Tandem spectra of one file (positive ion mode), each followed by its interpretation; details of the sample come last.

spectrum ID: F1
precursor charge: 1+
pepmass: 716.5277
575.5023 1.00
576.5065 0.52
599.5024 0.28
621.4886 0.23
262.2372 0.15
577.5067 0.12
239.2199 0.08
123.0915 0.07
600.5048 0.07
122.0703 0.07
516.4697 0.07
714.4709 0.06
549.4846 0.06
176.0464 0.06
[M+H]+ of PE 34:2, C39H74NO8P (rule-based lipid annotation). Eluted at 7.0 min.
Fragment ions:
  176.0464 C6H11NO3P+
  262.2372 C14H32NO3+
  575.5023 C37H67O4+

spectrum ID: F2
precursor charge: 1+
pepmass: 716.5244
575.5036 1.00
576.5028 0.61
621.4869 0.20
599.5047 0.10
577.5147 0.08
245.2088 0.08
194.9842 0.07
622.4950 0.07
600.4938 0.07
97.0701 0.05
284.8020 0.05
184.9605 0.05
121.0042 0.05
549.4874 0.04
Lipid: PE 34:2 (C39H74NO8P, [M+H]+). Only the total of carbons and double bonds is known. Eluted at 7.0 min.
Fragment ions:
  121.0042 C3H6O3P+
  549.4874 C35H65O4+
  575.5036 C37H67O4+
  621.4869 C34H70O7P+
  622.4950 C37H69NO4P+

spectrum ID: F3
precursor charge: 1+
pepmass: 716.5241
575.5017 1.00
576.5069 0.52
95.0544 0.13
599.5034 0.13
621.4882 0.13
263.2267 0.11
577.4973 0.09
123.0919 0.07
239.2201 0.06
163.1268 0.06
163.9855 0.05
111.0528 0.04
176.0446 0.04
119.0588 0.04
Lipid: PE 34:2 (C39H74NO8P, [M+H]+). Sum composition; the individual chains are not resolved. Eluted at 7.1 min.
Fragment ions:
  575.5017 C37H67O4+
  577.4973 C33H70O5P+

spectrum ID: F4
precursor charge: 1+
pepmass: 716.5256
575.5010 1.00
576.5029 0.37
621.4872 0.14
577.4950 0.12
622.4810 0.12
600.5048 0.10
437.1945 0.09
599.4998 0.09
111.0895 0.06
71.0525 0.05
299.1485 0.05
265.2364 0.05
[M+H]+ of PE 34:2, C39H74NO8P (rule-based lipid annotation). Eluted at 7.1 min.
Fragment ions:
  575.5010 C37H67O4+
  577.4950 C33H70O5P+
  621.4872 C34H70O7P+
  622.4810 C33H69NO7P+

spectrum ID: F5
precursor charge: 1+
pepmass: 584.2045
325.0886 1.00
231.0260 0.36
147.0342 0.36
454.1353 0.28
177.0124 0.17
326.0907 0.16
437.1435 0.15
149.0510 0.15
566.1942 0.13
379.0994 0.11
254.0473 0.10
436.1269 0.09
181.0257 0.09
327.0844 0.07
Formula only (level 4): C31H24F3N7O2, [M+H]+. Eluted at 1.7 min.
Fragment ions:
  149.0510 C8H6FN2+
  181.0257 C10H4F3+
  231.0260 C13H5F2O2+
  327.0844 C17H10F3N4+
  566.1942 C31H23F3N7O+

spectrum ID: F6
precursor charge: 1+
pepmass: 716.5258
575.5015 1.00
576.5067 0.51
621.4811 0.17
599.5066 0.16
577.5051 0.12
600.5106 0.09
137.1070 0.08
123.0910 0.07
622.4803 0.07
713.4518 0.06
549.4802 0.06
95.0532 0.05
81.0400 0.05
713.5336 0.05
Lipid: PE 34:2 (C39H74NO8P, [M+H]+). Eluted at 7.0 min.
Fragment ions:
  575.5015 C37H67O4+
  600.5106 C35H71NO4P+
  622.4803 C33H69NO7P+

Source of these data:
Organism listed for the study: Several mushrooms species
Acquired on: impact HD
Study design: Wild mushroom fruiting bodies collected at a regional mushroom festival were profiled by untargeted LC-MS/MS to catalogue their metabolites. Samples are many different species with no treatment groups; blanks and QC runs are included.
Setting: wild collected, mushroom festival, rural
Extract: methanol
Material: mushroom fruiting body tissue
Title: Mount Pisgah Mushrooms 2019 Samples
Keywords: Mushrooms, Mount Pisgah
